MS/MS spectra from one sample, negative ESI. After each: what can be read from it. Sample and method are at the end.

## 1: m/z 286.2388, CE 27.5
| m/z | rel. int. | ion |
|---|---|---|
| 59.0137 | 1 | C2H3O2- |
| 61.9883 | 1 |  |
| 68.9957 | 1 |  |
| 70.0297 | 1 | C3H4NO- |
| 74.0610 | 2 | C3H8NO- |
| 112.9854 | 1 |  |
| 117.0710 | 6 | C9H9- loss of C7H23NO3 |
| 118.0507 | 1 | C4H8NO3- loss of C12H24 |
| 161.0260 | 1 |  |
| 240.2335 | 3 | C15H30NO- loss of CH2O2 |
| 242.2123 | 1 | C14H28NO2- loss of C2H4O |
| 268.2280 | 1 | C16H30NO2- loss of H2O |
| 284.2218 | 1 |  |
| 286.2386 | 100 | C16H32NO3- precursor |
-> Composition C16H32NO3-; not identified further.

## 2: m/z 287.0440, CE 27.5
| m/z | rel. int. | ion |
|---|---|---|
| 96.9601 | 84 | HO4S- loss of C8H14O5 |
| 101.0245 | 3 |  |
| 125.0245 | 42 | C6H5O3- loss of C2H10O6S |
| 167.0461 | 4 |  |
| 241.0027 | 3 |  |
| 287.0442 | 100 | C8H15O9S- precursor |
-> C8H15O9S-; most likely C8H16O9S as [M-H]-. No structure assigned.
Structure candidates for C8H16O9S [M-H]-, most likely first: CCOC1OC(CO)C(OS(=O)(=O)O)C(O)C1O (in silico) 0.06; CCOC1OC(CO)C(O)C(O)C1OS(=O)(=O)O (in silico) 0.04; none of these 0.90

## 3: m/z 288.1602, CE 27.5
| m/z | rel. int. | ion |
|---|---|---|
| 93.0346 | 1 | C6H5O- loss of C11H17NO2 |
| 108.0454 | 3 | C6H6NO- loss of C11H16O2 |
| 109.0294 | 4 | C6H5O2- loss of C11H17NO |
| 119.0865 | 1 |  |
| 134.0249 | 36 | C7H4NO2- loss of C10H18O |
| 135.0331 | 7 | C7H5NO2-• |
| 136.0404 | 35 | C7H6NO2- loss of C10H16O |
| 137.0243 | 2 | C7H5O3- loss of C10H17N |
| 137.0439 | 1 |  |
| 148.0406 | 1 |  |
| 149.0484 | 1 |  |
| 176.0354 | 4 | C9H6NO3- loss of C8H16 |
| 288.1604 | 100 | C17H22NO3- precursor |
-> C17H22NO3-; most likely C17H23NO3 as [M-H]-. No structure assigned.

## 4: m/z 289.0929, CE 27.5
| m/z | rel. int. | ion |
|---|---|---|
| 59.0138 | 7 | C2H3O2- |
| 87.0088 | 100 | C3H3O3- |
| 97.0658 | 9 | C6H9O- loss of C6H8O7 |
| 107.0505 | 5 | C7H7O- loss of C5H10O7 |
| 123.0456 | 6 | C7H7O2- loss of C5H10O6 |
| 125.0604 | 5 | C7H9O2- loss of C5H8O6 |
| 127.0765 | 14 | C7H11O2- loss of C5H6O6 |
| 129.0194 | 9 | C5H5O4- loss of C7H12O4 |
| 139.0767 | 19 | C8H11O2- loss of C4H6O6 |
| 147.0299 | 12 | C5H7O5- loss of C7H10O3 |
| 149.0604 | 7 | C9H9O2- loss of C3H8O6 |
| 155.0714 | 38 | C8H11O3- loss of C4H6O5 |
| 167.0712 | 30 | C9H11O3- loss of C3H6O5 |
| 289.0926 | 5 | C12H17O8- precursor |
-> C12H17O8-; most likely C12H18O8 as [M-H]-. No structure assigned.

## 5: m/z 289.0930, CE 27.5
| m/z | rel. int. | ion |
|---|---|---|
| 59.0136 | 8 | C2H3O2- |
| 71.0136 | 7 | C3H3O2- |
| 87.0088 | 100 | C3H3O3- |
| 97.0659 | 6 | C6H9O- loss of C6H8O7 |
| 111.0814 | 6 | C7H11O- loss of C5H6O7 |
| 127.0769 | 16 | C7H11O2- loss of C5H6O6 |
| 129.0197 | 13 | C5H5O4- loss of C7H12O4 |
| 139.0767 | 21 | C8H11O2- loss of C4H6O6 |
| 147.0302 | 11 | C5H7O5- loss of C7H10O3 |
| 149.0607 | 7 | C9H9O2- loss of C3H8O6 |
| 155.0715 | 35 | C8H11O3- loss of C4H6O5 |
| 167.0713 | 30 | C9H11O3- loss of C3H6O5 |
| 227.0917 | 7 |  |
| 289.0933 | 16 | C12H17O8- precursor |
-> C12H17O8-; most likely C12H18O8 as [M-H]-. No structure assigned.

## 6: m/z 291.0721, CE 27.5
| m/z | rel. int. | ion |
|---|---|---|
| 57.0345 | 15 | C3H5O- |
| 59.0138 | 8 | C2H3O2- |
| 71.0138 | 4 |  |
| 83.0137 | 3 |  |
| 85.0295 | 100 | C4H5O2- |
| 99.0451 | 5 | C5H7O2- loss of C6H8O7 |
| 111.0087 | 4 | C5H3O3- loss of C6H12O6 |
| 129.0193 | 9 | C5H5O4- loss of C6H10O5 |
| 147.0300 | 9 | C5H7O5- loss of C6H8O4 |
| 191.0197 | 23 | C6H7O7- loss of C5H8O2 |
-> C11H15O9-; most likely C11H16O9 as [M-H]-. No structure assigned.
Structure candidates for C11H16O9 [M-H]-, most likely first: CC=C(C)C(=O)OC(C(=O)O)C(O)C(O)C(O)C(=O)O (in silico) 0.11; CC(C)=CC(=O)OC(C(=O)O)C(O)C(O)C(O)C(=O)O (in silico) 0.05; none of these 0.84

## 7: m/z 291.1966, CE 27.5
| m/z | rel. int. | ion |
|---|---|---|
| 59.0136 | 4 | C2H3O2- |
| 61.9881 | 6 |  |
| 68.9956 | 3 |  |
| 69.0345 | 2 |  |
| 97.0659 | 78 | C6H9O- loss of C12H18O2 |
| 183.1392 | 3 |  |
| 193.1234 | 32 | C12H17O2- loss of C6H10O |
| 194.1303 | 4 |  |
| 211.1338 | 71 | C12H19O3- loss of C6H8 |
| 212.1370 | 2 |  |
| 263.2008 | 3 |  |
| 273.1853 | 5 |  |
| 291.1965 | 100 | C18H27O3- precursor |
-> Composition C18H27O3-; not identified further.

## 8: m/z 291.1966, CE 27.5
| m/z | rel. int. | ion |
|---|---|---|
| 59.0137 | 1 | C2H3O2- |
| 61.9882 | 1 |  |
| 69.0345 | 1 | C4H5O- |
| 148.0895 | 1 |  |
| 150.1055 | 1 |  |
| 163.1124 | 1 | C11H15O- loss of C7H12O2 |
| 165.1284 | 16 | C11H17O- loss of C7H10O2 |
| 191.1436 | 1 |  |
| 209.1535 | 1 |  |
| 235.1706 | 1 | C15H23O2- loss of C3H4O |
| 247.2069 | 9 | C17H27O- loss of CO2 |
| 263.2017 | 1 | C17H27O2- loss of CO |
| 273.1859 | 7 | C18H25O2- loss of H2O |
| 291.1964 | 100 | C18H27O3- precursor |
-> C18H27O3-; most likely C18H28O3 as [M-H]-. No structure assigned.
Structure candidates for C18H28O3 [M-H]-, most likely first: 8-[3-oxo-2-[(E)-pent-2-enyl]cyclopenten-1-yl]octanoic acid, CCC=CCC1=C(CCCCCCCC(=O)O)CCC1=O 0.28; 10-OPDA, CCC=CCC1C=CC(=O)C1CCCCCCCC(=O)O 0.12; CCCCC=CC1CCC(=O)C1CC=CCCCC(=O)O 0.04; none of these 0.56

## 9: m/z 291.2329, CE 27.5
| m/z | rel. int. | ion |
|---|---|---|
| 58.0060 | 10 |  |
| 71.0138 | 3 | C3H3O2- |
| 73.0294 | 39 | C3H5O2- |
| 83.0501 | 3 | C5H7O- |
| 84.0217 | 8 |  |
| 97.0661 | 5 | C6H9O- loss of C13H22O |
| 111.0816 | 4 | C7H11O- loss of C12H20O |
| 125.0609 | 6 | C7H9O2- loss of C12H22 |
| 139.0764 | 7 | C8H11O2- loss of C11H20 |
| 255.2117 | 5 | C19H27- loss of 2 H2O |
| 261.2224 | 5 | C18H29O- loss of CH2O |
| 263.2378 | 9 | C18H31O- loss of CO |
| 273.2224 | 25 | C19H29O- loss of H2O |
| 291.2330 | 100 | C19H31O2- precursor |
-> C19H31O2-; most likely C19H32O2 as [M-H]-. No structure assigned.

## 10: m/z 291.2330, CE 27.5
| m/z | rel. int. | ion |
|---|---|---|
| 58.0059 | 9 |  |
| 71.0140 | 3 | C3H3O2- |
| 73.0294 | 38 | C3H5O2- |
| 84.0217 | 7 |  |
| 85.0295 | 3 | C4H5O2- |
| 97.0658 | 4 | C6H9O- loss of C13H22O |
| 111.0816 | 4 | C7H11O- loss of C12H20O |
| 125.0608 | 7 | C7H9O2- loss of C12H22 |
| 139.0765 | 6 | C8H11O2- loss of C11H20 |
| 255.2124 | 4 | C19H27- loss of 2 H2O |
| 261.2224 | 5 | C18H29O- loss of CH2O |
| 263.2377 | 9 |  |
| 273.2221 | 25 |  |
| 291.2328 | 100 | C19H31O2- precursor |
-> C19H31O2-; most likely C19H32O2 as [M-H]-. No structure assigned.

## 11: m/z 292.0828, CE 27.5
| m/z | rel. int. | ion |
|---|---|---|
| 82.0298 | 70 | C4H4NO- |
| 83.0139 | 13 | C4H3O2- |
| 98.0248 | 29 | C4H4NO2- loss of C10H10O4 |
| 100.0404 | 13 | C4H6NO2- loss of C10H8O4 |
| 111.0327 | 19 | C5H5NO2-• |
| 147.0452 | 36 | C9H7O2- loss of C5H7NO4 |
| 164.0717 | 45 | C9H10NO2- loss of C5H4O4 |
| 184.0767 | 28 | C12H10NO- loss of C2H4O5 |
| 186.0925 | 15 | C12H12NO- loss of C2H2O5 |
| 202.0875 | 20 | C12H12NO2- loss of C2H2O4 |
| 230.0820 | 21 | C13H12NO3- loss of CH2O3 |
| 246.0770 | 100 | C13H12NO4- loss of CH2O2 |
| 274.0720 | 58 | C14H12NO5- loss of H2O |
| 292.0834 | 17 | C14H14NO6- precursor |
-> Composition C14H14NO6-; not identified further. Likely class: Carboxylic acids and derivatives.

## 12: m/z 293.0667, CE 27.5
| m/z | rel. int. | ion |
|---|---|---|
| 57.0345 | 5 | C3H5O- |
| 85.0295 | 19 | C4H5O2- |
| 101.0244 | 14 | C4H5O3- loss of C10H8O4 |
| 103.0400 | 8 | C4H7O3- loss of C10H6O4 |
| 119.0502 | 13 | C8H7O- loss of C6H6O6 |
| 129.0194 | 86 | C5H5O4- loss of C9H8O3 |
| 147.0299 | 100 | C5H7O5- loss of C9H6O2 |
| 163.0400 | 16 | C9H7O3- loss of C5H6O4 |
-> C14H13O7-; most likely C14H14O7 as [M-H]-. No structure assigned.
Structure candidates for C14H14O7 [M-H]-, most likely first: O=C(O)CCC(OC(=O)C=Cc1ccc(O)cc1)C(=O)O (in silico) 0.20; none of these 0.80

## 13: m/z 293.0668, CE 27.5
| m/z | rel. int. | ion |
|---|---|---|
| 85.0295 | 39 | C4H5O2- |
| 96.9601 | 28 |  |
| 101.0244 | 24 | C4H5O3- loss of C10H8O4 |
| 119.0502 | 48 | C8H7O- loss of C6H6O6 |
| 129.0194 | 100 | C5H5O4- loss of C9H8O3 |
| 147.0299 | 25 | C5H7O5- loss of C9H6O2 |
| 163.0400 | 75 | C9H7O3- loss of C5H6O4 |
-> Composition C14H13O7-; not identified further.

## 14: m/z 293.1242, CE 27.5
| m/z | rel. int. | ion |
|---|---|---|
| 59.0138 | 48 | C2H3O2- |
| 71.0138 | 24 | C3H3O2- |
| 83.0138 | 2 | C4H3O2- |
| 85.0295 | 8 | C4H5O2- |
| 85.0660 | 3 | C5H9O- |
| 89.0244 | 23 | C3H5O3- |
| 95.0138 | 2 |  |
| 101.0244 | 17 | C4H5O3- loss of C8H16O5 |
| 113.0244 | 10 | C5H5O3- loss of C7H16O5 |
| 113.0610 | 6 | C6H9O2- loss of C6H12O6 |
| 119.0350 | 8 | C4H7O4- loss of C8H14O4 |
| 131.0714 | 14 | C6H11O3- loss of C6H10O5 |
| 231.0659 | 2 |  |
| 293.1241 | 100 | C12H21O8- precursor |
-> C12H21O8-; most likely C12H22O8 as [M-H]-. No structure assigned.

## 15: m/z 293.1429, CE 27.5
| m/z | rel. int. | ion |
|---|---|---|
| 96.9601 | 100 | HO4S- loss of C13H24O |
| 293.1426 | 96 | C13H25O5S- precursor |
-> C13H25O5S-; most likely C13H26O5S as [M-H]-. No structure assigned.
Structure candidates for C13H26O5S [M-H]-, most likely first: 12-oxotridecyl hydrogen sulfate, CC(=O)CCCCCCCCCCCOS(=O)(=O)O 0.23; (11-methyl-10-oxododecyl) hydrogen sulfate, CC(C)C(=O)CCCCCCCCCOS(=O)(=O)O 0.10; 2-oxotridecyl hydrogen sulfate, CCCCCCCCCCCC(=O)COS(=O)(=O)O 0.07; none of these 0.60

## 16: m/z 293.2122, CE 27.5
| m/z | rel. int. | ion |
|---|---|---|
| 57.0344 | 2 |  |
| 59.0137 | 3 | C2H3O2- |
| 112.9854 | 1 |  |
| 113.0976 | 7 |  |
| 121.1023 | 10 | C9H13- loss of C9H16O3 |
| 171.1026 | 23 | C9H15O3- loss of C9H14 |
| 195.1400 | 1 |  |
| 221.1543 | 1 |  |
| 231.2117 | 2 | C17H27- loss of CH2O3 |
| 237.1857 | 2 |  |
| 249.2229 | 1 |  |
| 275.2016 | 29 | C18H27O2- loss of H2O |
| 276.2043 | 2 |  |
| 293.2121 | 100 | C18H29O3- precursor |
-> Level 3: C18H30O3 | [M-H]- | FA 18:3;O or isomer.

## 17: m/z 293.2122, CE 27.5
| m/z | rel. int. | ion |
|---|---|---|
| 59.0138 | 1 | C2H3O2- |
| 83.0497 | 1 | C5H7O- |
| 179.1447 | 1 | C12H19O- loss of C6H10O2 |
| 195.1389 | 13 | C12H19O2- loss of C6H10O |
| 196.1466 | 1 |  |
| 205.1227 | 2 |  |
| 211.1349 | 1 | C12H19O3- loss of C6H10 |
| 223.1332 | 10 |  |
| 224.1416 | 1 |  |
| 228.1368 | 1 |  |
| 231.2116 | 1 | C17H27- loss of CH2O3 |
| 256.1317 | 4 |  |
| 275.2018 | 8 | C18H27O2- loss of H2O |
| 293.2123 | 100 | C18H29O3- precursor |
-> Composition C18H29O3-; not identified further. Likely class: Fatty Acyls.

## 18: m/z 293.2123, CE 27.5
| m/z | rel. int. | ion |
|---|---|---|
| 59.0137 | 5 | C2H3O2- |
| 121.1024 | 32 | C9H13- loss of C9H16O3 |
| 171.1027 | 63 | C9H15O3- loss of C9H14 |
| 183.1394 | 7 |  |
| 185.1177 | 3 |  |
| 231.2116 | 5 | C17H27- loss of CH2O3 |
| 275.2015 | 100 | C18H27O2- loss of H2O |
| 276.2058 | 7 |  |
| 293.2122 | 72 | C18H29O3- precursor |
-> C18H30O3, seen as [M-H]-: FA 18:3;O.

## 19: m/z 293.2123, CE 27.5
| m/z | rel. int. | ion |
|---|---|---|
| 59.0138 | 4 | C2H3O2- |
| 71.0141 | 2 | C3H3O2- |
| 71.0503 | 5 | C4H7O- |
| 112.9857 | 2 |  |
| 209.1548 | 2 | C13H21O2- loss of C5H8O |
| 221.1555 | 3 | C14H21O2- loss of C4H8O |
| 223.1706 | 5 | C14H23O2- loss of C4H6O |
| 231.2105 | 3 |  |
| 235.1702 | 32 | C15H23O2- loss of C3H6O |
| 236.1737 | 3 |  |
| 237.1860 | 3 | C15H25O2- loss of C3H4O |
| 275.2015 | 39 | C18H27O2- loss of H2O |
| 276.2049 | 2 |  |
| 293.2123 | 100 | C18H29O3- precursor |
-> Composition C18H29O3-; not identified further.

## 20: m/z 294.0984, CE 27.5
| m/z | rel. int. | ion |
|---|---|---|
| 69.0345 | 7 | C4H5O- |
| 72.0091 | 9 | C2H2NO2- |
| 82.0298 | 43 | C4H4NO- |
| 85.0295 | 31 | C4H5O2- |
| 96.9601 | 16 |  |
| 100.0405 | 23 | C4H6NO2- loss of C10H10O4 |
| 101.0244 | 18 | C4H5O3- loss of C10H11NO3 |
| 129.0195 | 100 | C5H5O4- loss of C9H11NO2 |
| 130.0227 | 5 |  |
| 147.0452 | 29 | C9H7O2- loss of C5H9NO4 |
| 164.0438 | 4 |  |
| 164.0716 | 83 | C9H10NO2- loss of C5H6O4 |
| 276.0875 | 39 | C14H14NO5- loss of H2O |
| 294.0985 | 25 | C14H16NO6- precursor |
-> Composition C14H16NO6-; not identified further.

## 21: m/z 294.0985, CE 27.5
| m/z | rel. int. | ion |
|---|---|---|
| 69.0345 | 5 | C4H5O- |
| 72.0092 | 8 | C2H2NO2- |
| 82.0298 | 35 | C4H4NO- |
| 85.0295 | 29 | C4H5O2- |
| 96.9602 | 11 |  |
| 100.0404 | 20 | C4H6NO2- loss of C10H10O4 |
| 101.0245 | 18 | C4H5O3- loss of C10H11NO3 |
| 129.0194 | 100 | C5H5O4- loss of C9H11NO2 |
| 130.0227 | 6 |  |
| 147.0452 | 30 | C9H7O2- loss of C5H9NO4 |
| 164.0437 | 4 |  |
| 164.0716 | 74 | C9H10NO2- loss of C5H6O4 |
| 276.0875 | 38 |  |
| 294.0982 | 24 | C14H16NO6- precursor |
-> Composition C14H16NO6-; not identified further.

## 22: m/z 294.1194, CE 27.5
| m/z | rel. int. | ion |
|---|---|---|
| 59.0138 | 83 | C2H3O2- |
| 71.0138 | 53 | C3H3O2- |
| 71.0502 | 4 | C4H7O- |
| 85.0295 | 10 | C4H5O2- |
| 89.0245 | 84 | C3H5O3- |
| 101.0245 | 21 | C4H5O3- loss of C7H15NO5 |
| 113.0244 | 19 | C5H5O3- loss of C6H15NO5 |
| 114.0561 | 100 | C5H8NO2- loss of C6H12O6 |
| 115.0403 | 12 | C5H7O3- loss of C6H13NO5 |
| 119.0349 | 19 | C4H7O4- loss of C7H13NO4 |
| 133.0505 | 5 | C5H9O4- loss of C6H11NO4 |
| 161.0450 | 6 | C6H9O5- loss of C5H11NO3 |
| 179.0561 | 17 | C6H11O6- loss of C5H9NO2 |
| 251.0774 | 8 | C9H15O8- loss of C2H5N |
-> Composition C11H20NO8-; not identified further.

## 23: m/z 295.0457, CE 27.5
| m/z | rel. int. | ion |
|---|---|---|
| 57.0345 | 20 | C3H5O- |
| 59.0138 | 8 | C2H3O2- |
| 71.0137 | 3 |  |
| 85.0295 | 100 | C4H5O2- |
| 111.0088 | 7 | C5H3O3- loss of C8H8O5 |
| 121.0295 | 39 | C7H5O2- loss of C6H6O6 |
| 129.0194 | 46 | C5H5O4- loss of C8H6O4 |
| 173.0089 | 6 | C6H5O6- loss of C7H6O2 |
| 189.0557 | 4 | C11H9O3- loss of C2H2O5 |
-> C13H11O8-; most likely C13H12O8 as [M-H]-. No structure assigned.
Structure candidates for C13H12O8 [M-H]-, most likely first: 2-benzoyloxypropane-1,2,3-tricarboxylic acid, O=C(O)CC(CC(=O)O)(OC(=O)c1ccccc1)C(=O)O 0.26; 1-benzoyloxypropane-1,2,3-tricarboxylic acid, O=C(O)CC(C(=O)O)C(OC(=O)c1ccccc1)C(=O)O 0.25; [2,5-bis(hydroxymethyl)-3,6-dioxo-1,4-dioxan-2-yl] benzoate, O=C(OC1(CO)OC(=O)C(CO)OC1=O)c1ccccc1 0.06; none of these 0.43

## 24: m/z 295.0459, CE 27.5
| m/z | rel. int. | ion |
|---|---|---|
| 59.0138 | 10 | C2H3O2- |
| 71.0138 | 24 | C3H3O2- |
| 72.9931 | 40 | C2HO3- |
| 75.0087 | 9 | C2H3O3- |
| 85.0295 | 14 | C4H5O2- |
| 96.9601 | 5 |  |
| 121.0295 | 32 | C7H5O2- loss of C6H6O6 |
| 129.0193 | 6 | C5H5O4- loss of C8H6O4 |
| 135.0453 | 14 | C8H7O2- loss of C5H4O6 |
| 235.0719 | 5 |  |
| 251.0560 | 100 | C12H11O6- loss of CO2 |
| 252.0597 | 4 |  |
-> C13H11O8-; most likely C13H12O8 as [M-H]-. No structure assigned.

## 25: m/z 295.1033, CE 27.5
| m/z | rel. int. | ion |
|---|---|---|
| 58.0058 | 3 |  |
| 59.0138 | 83 | C2H3O2- |
| 71.0138 | 40 | C3H3O2- |
| 72.9932 | 3 |  |
| 85.0294 | 9 | C4H5O2- |
| 89.0245 | 44 | C3H5O3- |
| 101.0244 | 26 | C4H5O3- loss of C7H14O6 |
| 113.0246 | 17 | C5H5O3- loss of C6H14O6 |
| 115.0039 | 4 | C4H3O4- loss of C7H16O5 |
| 119.0350 | 22 | C4H7O4- loss of C7H12O5 |
| 133.0143 | 11 | C4H5O5- loss of C7H14O4 |
| 161.0451 | 3 | C6H9O5- loss of C5H10O4 |
| 179.0561 | 3 |  |
| 295.1035 | 100 | C11H19O9- precursor |
-> C11H19O9-; most likely C11H20O9 as [M-H]-. No structure assigned.

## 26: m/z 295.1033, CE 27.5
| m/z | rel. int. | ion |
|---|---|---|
| 59.0138 | 72 | C2H3O2- |
| 71.0138 | 38 | C3H3O2- |
| 73.0294 | 3 | C3H5O2- |
| 85.0294 | 9 | C4H5O2- |
| 89.0244 | 42 | C3H5O3- |
| 101.0244 | 25 | C4H5O3- loss of C7H14O6 |
| 113.0245 | 14 | C5H5O3- loss of C6H14O6 |
| 115.0038 | 13 | C4H3O4- loss of C7H16O5 |
| 115.0400 | 6 | C5H7O3- loss of C6H12O6 |
| 119.0349 | 15 | C4H7O4- loss of C7H12O5 |
| 133.0507 | 3 | C5H9O4- loss of C6H10O5 |
| 161.0456 | 5 | C6H9O5- loss of C5H10O4 |
| 179.0562 | 3 | C6H11O6- loss of C5H8O3 |
| 295.1033 | 100 | C11H19O9- precursor |
-> C11H19O9-; most likely C11H20O9 as [M-H]-. No structure assigned.

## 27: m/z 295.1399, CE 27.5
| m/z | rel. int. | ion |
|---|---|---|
| 59.0138 | 100 | C2H3O2- |
| 71.0138 | 5 | C3H3O2- |
| 85.0295 | 4 | C4H5O2- |
| 133.0142 | 6 | C4H5O5- loss of C8H18O3 |
| 235.1183 | 3 |  |
-> Composition C12H23O8-; not identified further.

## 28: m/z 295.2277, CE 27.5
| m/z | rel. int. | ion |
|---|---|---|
| 59.0139 | 5 | C2H3O2- |
| 125.0968 | 2 |  |
| 171.1026 | 46 | C9H15O3- loss of C9H16 |
| 183.1024 | 2 |  |
| 277.2170 | 54 |  |
| 278.2200 | 4 |  |
| 295.2277 | 100 | C18H31O3- precursor |
-> Lipid FA 18:2;O (C18H32O3, [M-H]-), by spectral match.

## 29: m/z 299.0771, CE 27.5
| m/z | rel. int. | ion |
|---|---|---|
| 93.0346 | 84 | C6H5O- |
| 137.0244 | 100 | C7H5O3- loss of C6H10O5 |
| 138.0277 | 3 |  |
| 284.0329 | 4 |  |
-> C13H15O8-; most likely C13H16O8 as [M-H]-. No structure assigned.
Structure candidates for C13H16O8 [M-H]-, most likely first: Benzoic acid + 1O, O-Hex, O=C(O)c1ccc(OC2OC(CO)C(O)C(O)C2O)cc1 0.15; none of these 0.85

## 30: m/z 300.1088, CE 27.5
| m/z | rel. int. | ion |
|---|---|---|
| 123.0326 | 10 |  |
| 138.0560 | 100 | C7H8NO2- loss of C6H10O5 |
| 300.1087 | 8 | C13H18NO7- precursor |
-> Composition C13H18NO7-; not identified further.

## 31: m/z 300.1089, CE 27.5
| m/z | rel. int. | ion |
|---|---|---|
| 123.0327 | 6 |  |
| 138.0561 | 100 | C7H8NO2- loss of C6H10O5 |
| 180.0666 | 5 | C9H10NO3- loss of C4H8O4 |
| 300.1090 | 19 | C13H18NO7- precursor |
-> Composition C13H18NO7-; not identified further.

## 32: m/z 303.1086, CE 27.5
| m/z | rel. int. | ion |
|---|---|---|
| 59.0138 | 38 | C2H3O2- |
| 72.9931 | 28 | C2HO3- |
| 75.0087 | 24 | C2H3O3- |
| 79.9573 | 18 |  |
| 89.0244 | 25 | C3H5O3- |
| 96.9602 | 22 |  |
| 111.0817 | 22 | C7H11O- loss of C6H8O7 |
| 112.9880 | 22 | C4HO4- loss of C9H18O4 |
| 139.0766 | 48 | C8H11O2- loss of C5H8O6 |
| 142.9986 | 100 | C5H3O5- loss of C8H16O3 |
| 149.0609 | 22 | C9H9O2- loss of C4H10O6 |
| 167.0712 | 61 | C9H11O3- loss of C4H8O5 |
| 173.0089 | 27 | C6H5O6- loss of C7H14O2 |
| 174.0167 | 26 | C6H6O6-• |
-> Composition C13H19O8-; not identified further.

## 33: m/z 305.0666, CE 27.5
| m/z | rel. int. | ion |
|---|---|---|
| 59.0138 | 32 |  |
| 85.0295 | 12 |  |
| 96.9601 | 24 |  |
| 109.0295 | 18 | C6H5O2- loss of C9H8O5 |
| 125.0244 | 100 | C6H5O3- loss of C9H8O4 |
| 133.0296 | 26 |  |
| 135.0453 | 14 | C8H7O2- loss of C7H6O5 |
| 137.0245 | 30 | C7H5O3- loss of C8H8O4 |
| 139.0402 | 20 | C7H7O3- loss of C8H6O4 |
| 165.0192 | 25 | C8H5O4- loss of C7H8O3 |
| 167.0349 | 23 | C8H7O4- loss of C7H6O3 |
| 179.0349 | 23 | C9H7O4- loss of C6H6O3 |
| 219.0662 | 19 | C12H11O4- loss of C3H2O3 |
| 305.0671 | 92 | C15H13O7- precursor |
-> C15H14O7, [M-H]-: Epigallocatechin or an isomer (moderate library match). Oc1cc(O)c2c(c1)OC(c1cc(O)c(O)c(O)c1)C(O)C2.

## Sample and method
Species named by the depositors: Melia azedarach
Mass spectrometer: Q Exactive
Data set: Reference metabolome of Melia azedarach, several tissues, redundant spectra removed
